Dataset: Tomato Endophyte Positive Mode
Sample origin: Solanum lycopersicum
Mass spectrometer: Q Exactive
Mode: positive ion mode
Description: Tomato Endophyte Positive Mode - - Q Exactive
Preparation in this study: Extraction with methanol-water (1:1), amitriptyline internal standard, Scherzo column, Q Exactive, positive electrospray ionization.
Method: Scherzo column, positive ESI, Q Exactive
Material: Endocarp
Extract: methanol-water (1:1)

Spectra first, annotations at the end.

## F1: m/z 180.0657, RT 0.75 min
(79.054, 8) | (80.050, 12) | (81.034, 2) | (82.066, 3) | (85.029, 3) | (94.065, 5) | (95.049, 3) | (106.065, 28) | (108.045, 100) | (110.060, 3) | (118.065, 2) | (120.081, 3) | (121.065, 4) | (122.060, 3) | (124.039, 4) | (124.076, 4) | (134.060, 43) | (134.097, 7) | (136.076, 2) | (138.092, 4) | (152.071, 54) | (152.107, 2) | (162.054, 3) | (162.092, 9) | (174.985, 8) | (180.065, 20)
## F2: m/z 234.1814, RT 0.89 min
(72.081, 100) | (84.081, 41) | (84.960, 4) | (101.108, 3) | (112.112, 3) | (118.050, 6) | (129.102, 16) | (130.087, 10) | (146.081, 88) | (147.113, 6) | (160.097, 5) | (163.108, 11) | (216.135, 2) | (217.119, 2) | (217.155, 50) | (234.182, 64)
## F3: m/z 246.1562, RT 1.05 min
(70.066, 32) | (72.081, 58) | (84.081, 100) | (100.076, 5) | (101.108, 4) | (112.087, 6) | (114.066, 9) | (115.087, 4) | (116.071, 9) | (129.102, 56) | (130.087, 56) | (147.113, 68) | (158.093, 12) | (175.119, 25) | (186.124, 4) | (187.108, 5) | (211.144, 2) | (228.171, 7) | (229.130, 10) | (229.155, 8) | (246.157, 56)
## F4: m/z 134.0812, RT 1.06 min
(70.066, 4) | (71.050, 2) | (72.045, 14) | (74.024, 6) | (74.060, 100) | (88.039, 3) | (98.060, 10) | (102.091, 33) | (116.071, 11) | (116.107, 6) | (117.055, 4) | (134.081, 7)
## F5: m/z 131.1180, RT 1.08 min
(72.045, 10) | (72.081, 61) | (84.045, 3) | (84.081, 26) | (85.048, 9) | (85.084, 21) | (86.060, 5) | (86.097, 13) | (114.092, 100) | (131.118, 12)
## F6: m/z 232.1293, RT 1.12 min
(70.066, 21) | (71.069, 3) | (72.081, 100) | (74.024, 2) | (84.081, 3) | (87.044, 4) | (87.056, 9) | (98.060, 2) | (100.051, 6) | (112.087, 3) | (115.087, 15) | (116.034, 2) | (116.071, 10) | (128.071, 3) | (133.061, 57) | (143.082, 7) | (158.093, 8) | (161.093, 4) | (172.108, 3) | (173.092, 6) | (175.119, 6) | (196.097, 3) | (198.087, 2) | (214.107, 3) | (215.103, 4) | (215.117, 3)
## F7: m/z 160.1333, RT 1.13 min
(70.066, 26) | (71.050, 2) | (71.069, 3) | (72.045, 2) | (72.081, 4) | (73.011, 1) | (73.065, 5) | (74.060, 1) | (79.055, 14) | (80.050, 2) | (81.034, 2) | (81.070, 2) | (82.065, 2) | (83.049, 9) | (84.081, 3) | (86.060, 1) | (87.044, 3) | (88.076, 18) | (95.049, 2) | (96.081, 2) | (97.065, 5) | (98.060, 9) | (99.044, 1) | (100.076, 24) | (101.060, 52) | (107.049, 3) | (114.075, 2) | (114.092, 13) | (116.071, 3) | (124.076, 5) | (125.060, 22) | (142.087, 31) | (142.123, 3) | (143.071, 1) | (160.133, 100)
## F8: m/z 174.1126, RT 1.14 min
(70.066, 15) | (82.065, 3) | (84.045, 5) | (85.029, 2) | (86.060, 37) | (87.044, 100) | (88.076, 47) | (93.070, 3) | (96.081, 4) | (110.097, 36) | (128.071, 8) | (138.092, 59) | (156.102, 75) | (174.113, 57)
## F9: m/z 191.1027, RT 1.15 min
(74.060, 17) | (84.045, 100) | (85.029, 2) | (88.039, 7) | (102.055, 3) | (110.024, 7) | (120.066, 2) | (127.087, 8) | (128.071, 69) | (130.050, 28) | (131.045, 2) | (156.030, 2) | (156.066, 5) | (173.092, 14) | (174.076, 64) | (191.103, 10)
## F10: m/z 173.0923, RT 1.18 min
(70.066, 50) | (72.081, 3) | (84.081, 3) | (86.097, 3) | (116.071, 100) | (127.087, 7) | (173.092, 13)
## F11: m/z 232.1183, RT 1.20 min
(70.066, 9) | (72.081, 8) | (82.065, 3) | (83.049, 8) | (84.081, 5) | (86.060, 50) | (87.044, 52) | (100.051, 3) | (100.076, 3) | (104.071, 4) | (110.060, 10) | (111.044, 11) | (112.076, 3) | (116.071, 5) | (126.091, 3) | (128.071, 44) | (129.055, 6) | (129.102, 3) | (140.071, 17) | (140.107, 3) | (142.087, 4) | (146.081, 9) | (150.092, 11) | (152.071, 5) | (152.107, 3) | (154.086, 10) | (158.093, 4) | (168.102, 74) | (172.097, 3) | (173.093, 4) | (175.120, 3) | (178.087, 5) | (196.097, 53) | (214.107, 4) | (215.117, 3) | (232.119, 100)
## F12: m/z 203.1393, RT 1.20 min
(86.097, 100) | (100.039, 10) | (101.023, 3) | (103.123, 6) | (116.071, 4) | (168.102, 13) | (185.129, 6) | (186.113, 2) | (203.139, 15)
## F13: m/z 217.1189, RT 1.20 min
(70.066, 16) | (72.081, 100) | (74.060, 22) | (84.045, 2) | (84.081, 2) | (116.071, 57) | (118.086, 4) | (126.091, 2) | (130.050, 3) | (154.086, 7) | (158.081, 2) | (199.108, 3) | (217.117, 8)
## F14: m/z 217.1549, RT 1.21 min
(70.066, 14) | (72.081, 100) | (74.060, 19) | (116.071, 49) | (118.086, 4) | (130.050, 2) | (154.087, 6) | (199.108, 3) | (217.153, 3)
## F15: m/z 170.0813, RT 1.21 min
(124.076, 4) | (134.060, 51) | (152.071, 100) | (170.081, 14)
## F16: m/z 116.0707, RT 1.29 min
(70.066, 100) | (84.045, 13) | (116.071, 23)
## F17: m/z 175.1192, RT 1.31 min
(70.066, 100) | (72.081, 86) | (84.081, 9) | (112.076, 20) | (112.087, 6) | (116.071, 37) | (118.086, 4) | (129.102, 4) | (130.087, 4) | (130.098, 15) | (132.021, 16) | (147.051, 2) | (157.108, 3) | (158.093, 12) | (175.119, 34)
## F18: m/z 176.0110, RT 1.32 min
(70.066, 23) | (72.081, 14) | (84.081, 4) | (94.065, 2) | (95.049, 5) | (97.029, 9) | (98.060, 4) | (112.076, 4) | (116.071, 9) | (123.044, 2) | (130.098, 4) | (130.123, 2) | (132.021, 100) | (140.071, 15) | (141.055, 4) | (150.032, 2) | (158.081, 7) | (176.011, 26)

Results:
F1 (180.0657): Composition C9H10NO3+; not identified further.
Peak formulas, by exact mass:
79.054 C6H7+ loss of C3H3NO3
80.050 C5H6N+ loss of C4H4O3
94.065 C6H8N+ loss of C3H2O3
106.065 C7H8N+ loss of C2H2O3
108.045 C6H6NO+ loss of C3H4O2
121.065 C8H9O+ loss of CHNO2
124.039 C6H6NO2+ loss of C3H4O
134.060 C8H8NO+ loss of CH2O2
152.071 C8H10NO2+ loss of CO
180.065 C9H10NO3+ (precursor)
Candidates, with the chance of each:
alapyridaine, CC(C(=O)[O-])[n+]1cc(O)ccc1CO as [M+H-H2O]+ 0.04
2-[2-formyl-5-(hydroxymethyl)pyrrol-1-yl]propanoic acid, CC(C(=O)O)n1c(C=O)ccc1CO as [M+H-H2O]+ (in silico) 0.04
CC1C(=O)OCc2ccc(C=O)n21 as [M+H]+ 0.03
something else 0.89
F2 (234.1814): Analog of N1-Acetylspermidine (CC(=O)NCCCNCCCCN); mass difference +46.0055, +CH2O2. 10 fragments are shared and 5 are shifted. Formula C10H23N3O3, [M+H]+. The link is tentative.
Peak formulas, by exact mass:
72.081 C4H10N+ loss of C6H14N2O3
84.081 C5H10N+ loss of C5H14N2O3
112.112 C7H14N+ loss of C3H10N2O3
118.050 C4H8NO3+ loss of C6H16N2
129.102 C6H13N2O+ loss of C4H11NO2
130.087 C6H12NO2+ loss of C4H12N2O
146.081 C6H12NO3+ loss of C4H12N2
147.113 C6H15N2O2+ loss of C4H9NO
160.097 C7H14NO3+ loss of C3H10N2
163.108 C6H15N2O3+ loss of C4H9N
217.155 C10H21N2O3+ loss of NH3
234.182 C10H24N3O3+ (precursor)
F3 (246.1562): C9H20N5O3+; most likely C9H19N5O3 as [M+H]+. No structure assigned. Likely class: Carboxylic acids and derivatives.
Peak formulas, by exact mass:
70.066 C4H8N+ loss of C5H12N4O3
72.081 C4H10N+ loss of C5H10N4O3
84.081 C5H10N+ loss of C4H10N4O3
100.076 C5H10NO+ loss of C4H10N4O2
101.108 C5H13N2+ loss of C4H7N3O3
112.087 C5H10N3+ loss of C4H10N2O3
114.066 C4H8N3O+ loss of C5H12N2O2
115.087 C5H11N2O+ loss of C4H9N3O2
116.071 C5H10NO2+ loss of C4H10N4O
129.102 C6H13N2O+ loss of C3H7N3O2
130.087 C6H12NO2+ loss of C3H8N4O
147.113 C6H15N2O2+ loss of C3H5N3O
158.093 C6H12N3O2+ loss of C3H8N2O
175.119 C6H15N4O2+ loss of C3H5NO
186.124 C8H16N3O2+ loss of CH4N2O
187.108 C8H15N2O3+ loss of CH5N3
229.130 C9H17N4O3+ loss of NH3
246.157 C9H20N5O3+ (precursor)
Candidates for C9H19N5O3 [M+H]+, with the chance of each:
alanylarginine, CC(N)C(=O)NC(CCCN=C(N)N)C(=O)O 0.22
Arginylalanine, CC(NC(=O)C(N)CCCNC(=N)N)C(=O)O 0.13
something else 0.65
F4 (134.0812): C5H12NO3+; most likely C5H11NO3 as [M+H]+. No structure assigned. Likely class: Carboxylic acids and derivatives.
Peak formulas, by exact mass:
72.045 C3H6NO+ loss of C2H6O2
74.024 C2H4NO2+ loss of C3H8O
74.060 C3H8NO+ loss of C2H4O2
98.060 C5H8NO+ loss of 2 H2O
116.071 C5H10NO2+ loss of H2O
117.055 C5H9O3+ loss of NH3
134.081 C5H12NO3+ (precursor)
F5 (131.1180): C6H14N2O, [M+H]+: N-acetylputrescine or an isomer (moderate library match). CC(=O)NCCCCN. (Carboximidic acids and derivatives).
Peak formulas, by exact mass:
72.045 C3H6NO+ loss of C3H9N
72.081 C4H10N+ loss of C2H5NO
84.081 C5H10N+ loss of CH5NO
86.097 C5H12N+ loss of CH3NO
114.092 C6H12NO+ loss of NH3
131.118 C6H15N2O+ (precursor)
F6 (232.1293): C9H18N3O4+; most likely C9H17N3O4 as [M+H]+. No structure assigned. Likely class: Carboxylic acids and derivatives.
Peak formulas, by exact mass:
70.066 C4H8N+ loss of C5H10N2O4
72.081 C4H10N+ loss of C5H8N2O4
87.056 C3H7N2O+ loss of C6H11NO3
100.051 C3H6N3O+ loss of C6H12O3
115.087 C5H11N2O+ loss of C4H7NO3
116.071 C5H10NO2+ loss of C4H8N2O2
133.061 C4H9N2O3+ loss of C5H9NO
143.082 C6H11N2O2+ loss of C3H7NO2
158.093 C6H12N3O2+ loss of C3H6O2
173.092 C7H13N2O3+ loss of C2H5NO
215.103 C9H15N2O4+ loss of NH3
F7 (160.1333): Composition C8H18NO2+; not identified further.
Peak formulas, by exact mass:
70.066 C4H8N+ loss of C4H10O2
71.050 C4H7O+ loss of C4H11NO
72.081 C4H10N+ loss of C4H8O2
73.065 C4H9O+ loss of C4H9NO
79.055 C6H7+ loss of C2H11NO2
80.050 C5H6N+ loss of C3H12O2
81.034 C5H5O+ loss of C3H13NO
82.065 C5H8N+ loss of C3H10O2
83.049 C5H7O+ loss of C3H11NO
84.081 C5H10N+ loss of C3H8O2
87.044 C4H7O2+ loss of C4H11N
88.076 C4H10NO+ loss of C4H8O
96.081 C6H10N+ loss of C2H8O2
97.065 C6H9O+ loss of C2H9NO
98.060 C5H8NO+ loss of C3H10O
100.076 C5H10NO+ loss of C3H8O
101.060 C5H9O2+ loss of C3H9N
114.092 C6H12NO+ loss of C2H6O
116.071 C5H10NO2+ loss of C3H8
142.123 C8H16NO+ loss of H2O
160.133 C8H18NO2+ (precursor)
F8 (174.1126): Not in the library, but it fragments like a known compound (CC(CO)NCCCC(=O)O) offset by +12.0000 = +C. (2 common, 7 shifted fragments) Ion C8H16NO3+, neutral C8H15NO3. The formula is firmer than the structure.
Peak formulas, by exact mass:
70.066 C4H8N+ loss of C4H8O3
86.060 C4H8NO+ loss of C4H8O2
87.044 C4H7O2+ loss of C4H9NO
88.076 C4H10NO+ loss of C4H6O2
110.097 C7H12N+ loss of CH2O2 + H2O
138.092 C8H12NO+ loss of 2 H2O
156.102 C8H14NO2+ loss of H2O
174.113 C8H16NO3+ (precursor)
F9 (191.1027): C7H15N2O4+; most likely C7H14N2O4 as [M+H]+. No structure assigned. Likely class: Carboxylic acids and derivatives.
Peak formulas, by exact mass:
74.060 C3H8NO+ loss of C4H7NO3
84.045 C4H6NO+ loss of C3H9NO3
88.039 C3H6NO2+ loss of C4H9NO2
110.024 C5H4NO2+ loss of C2H11NO2
127.087 C6H11N2O+ loss of CH2O2 + H2O
128.071 C6H10NO2+ loss of CH5NO2
130.050 C5H8NO3+ loss of C2H7NO
156.066 C7H10NO3+ loss of H2O + NH3
173.092 C7H13N2O3+ loss of H2O
174.076 C7H12NO4+ loss of NH3
191.103 C7H15N2O4+ (precursor)
Candidates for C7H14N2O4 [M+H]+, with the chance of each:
n5-(2-hydroxyethyl)-l-glutamine, NC(CCC(=O)NCCO)C(=O)O 0.41
something else 0.59
F10 (173.0923): Glycyl-L-proline, NCC(=O)N1CCCC1C(=O)O or a close isomer (C7H12N2O3, [M+H]+). Likely class: Carboxylic acids and derivatives.
Peak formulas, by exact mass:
70.066 C4H8N+ loss of C3H5NO3
116.071 C5H10NO2+ loss of C2H3NO
127.087 C6H11N2O+ loss of CH2O2
173.092 C7H13N2O3+ (precursor)
Candidates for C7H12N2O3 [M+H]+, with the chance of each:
Glycyl-L-proline, NCC(=O)N1CCCC1C(=O)O 0.94
something else 0.06
F11 (232.1183): C10H18NO5+; most likely C10H17NO5 as [M+H]+. No structure assigned.
Peak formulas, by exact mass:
70.066 C4H8N+ loss of C6H10O5
72.081 C4H10N+ loss of C6H8O5
82.065 C5H8N+ loss of C5H10O5
83.049 C5H7O+ loss of C5H11NO4
84.081 C5H10N+ loss of C5H8O5
86.060 C4H8NO+ loss of C6H10O4
87.044 C4H7O2+ loss of C6H11NO3
100.076 C5H10NO+ loss of C5H8O4
104.071 C4H10NO2+ loss of C6H8O3
110.060 C6H8NO+ loss of C4H10O4
111.044 C6H7O2+ loss of C4H11NO3
112.076 C6H10NO+ loss of C4H8O4
116.071 C5H10NO2+ loss of C5H8O3
126.091 C7H12NO+ loss of C3H6O4
128.071 C6H10NO2+ loss of C4H8O3
129.055 C6H9O3+ loss of C4H9NO2
140.071 C7H10NO2+ loss of C3H8O3
142.087 C7H12NO2+ loss of C3H6O3
146.081 C6H12NO3+ loss of C4H6O2
150.092 C9H12NO+ loss of CH6O4
152.071 C8H10NO2+ loss of C2H8O3
154.086 C8H12NO2+ loss of C2H6O3
168.102 C9H14NO2+ loss of CH2O2 + H2O
178.087 C10H12NO2+ loss of 3 H2O
196.097 C10H14NO3+ loss of 2 H2O
214.107 C10H16NO4+ loss of H2O
232.119 C10H18NO5+ (precursor)
F12 (203.1393): Composition C9H19N2O3+; not identified further.
Peak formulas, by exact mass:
86.097 C5H12N+ loss of C4H7NO3
100.039 C4H6NO2+ loss of C5H13NO
103.123 C5H15N2+ loss of C4H4O3
116.071 C5H10NO2+ loss of C4H9NO
168.102 C9H14NO2+ loss of H2O + NH3
185.129 C9H17N2O2+ loss of H2O
203.139 C9H19N2O3+ (precursor)
F13 (217.1189): C9H17N2O4+; most likely C9H16N2O4 as [M+H]+. No structure assigned. Likely class: Carboxylic acids and derivatives.
Peak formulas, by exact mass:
70.066 C4H8N+ loss of C5H9NO4
72.081 C4H10N+ loss of C5H7NO4
74.060 C3H8NO+ loss of C6H9NO3
116.071 C5H10NO2+ loss of C4H7NO2
154.086 C8H12NO2+ loss of CH5NO2
217.117 C9H17N2O4+ (precursor)
Candidates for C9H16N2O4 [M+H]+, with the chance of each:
H-thr-pro-oh, CC(O)C(N)C(=O)N1CCCC1C(=O)O 0.30
something else 0.70
F14 (217.1549): C10H21N2O3+; most likely C10H20N2O3 as [M+H]+. No structure assigned. Likely class: Carboxylic acids and derivatives.
Peak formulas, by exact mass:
70.066 C4H8N+ loss of C6H13NO3
72.081 C4H10N+ loss of C6H11NO3
74.060 C3H8NO+ loss of C7H13NO2
116.071 C5H10NO2+ loss of C5H11NO
154.087 C8H12NO2+ loss of C2H9NO
217.153 C10H21N2O3+ (precursor)
Candidates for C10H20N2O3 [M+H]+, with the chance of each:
Valylvaline, CC(C)C(N)C(=O)NC(C(=O)O)C(C)C 0.16
something else 0.84
F15 (170.0813): pyridoxine, Cc1ncc(CO)c(CO)c1O; C8H11NO3, [M+H]+. No standard was run. Likely class: Pyridines and derivatives.
Peak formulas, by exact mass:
134.060 C8H8NO+ loss of 2 H2O
152.071 C8H10NO2+ loss of H2O
170.081 C8H12NO3+ (precursor)
Candidates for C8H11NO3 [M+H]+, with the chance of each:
pyridoxine, Cc1ncc(CO)c(CO)c1O 0.91
something else 0.09
F16 (116.0707): C5H10NO2+; most likely C5H9NO2 as [M+H]+. No structure assigned. Likely class: Carboxylic acids and derivatives.
Peak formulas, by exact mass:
70.066 C4H8N+ loss of CH2O2
84.045 C4H6NO+ loss of CH4O
116.071 C5H10NO2+ (precursor)
Candidates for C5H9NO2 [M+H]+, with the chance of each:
Proline, O=C(O)C1CCCN1 0.17
Allylglycine, C=CCC(N)C(=O)O 0.04
something else 0.79
F17 (175.1192): Level 3: C6H14N4O2 | [M+H]+ | Arginine or isomer | N=C(N)NCCCC(N)C(=O)O. Class: Organic acids and derivatives / Carboxylic acids and derivatives.
Peak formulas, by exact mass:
70.066 C4H8N+ loss of C2H7N3O2
72.081 C4H10N+ loss of C2H5N3O2
112.087 C5H10N3+ loss of CH5NO2
116.071 C5H10NO2+ loss of CH5N3
130.098 C5H12N3O+ loss of CH3NO
157.108 C6H13N4O+ loss of H2O
158.093 C6H12N3O2+ loss of NH3
175.119 C6H15N4O2+ (precursor)
F18 (176.0110): Composition C7H7KNO2+; not identified further. This ion alone may not settle the call.
Peak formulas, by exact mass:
95.049 C6H7O+ loss of CKNO
97.029 C5H5O2+ loss of C2H2KN
132.021 C6H7KN+ loss of CO2
176.011 C7H7KNO2+ (precursor)
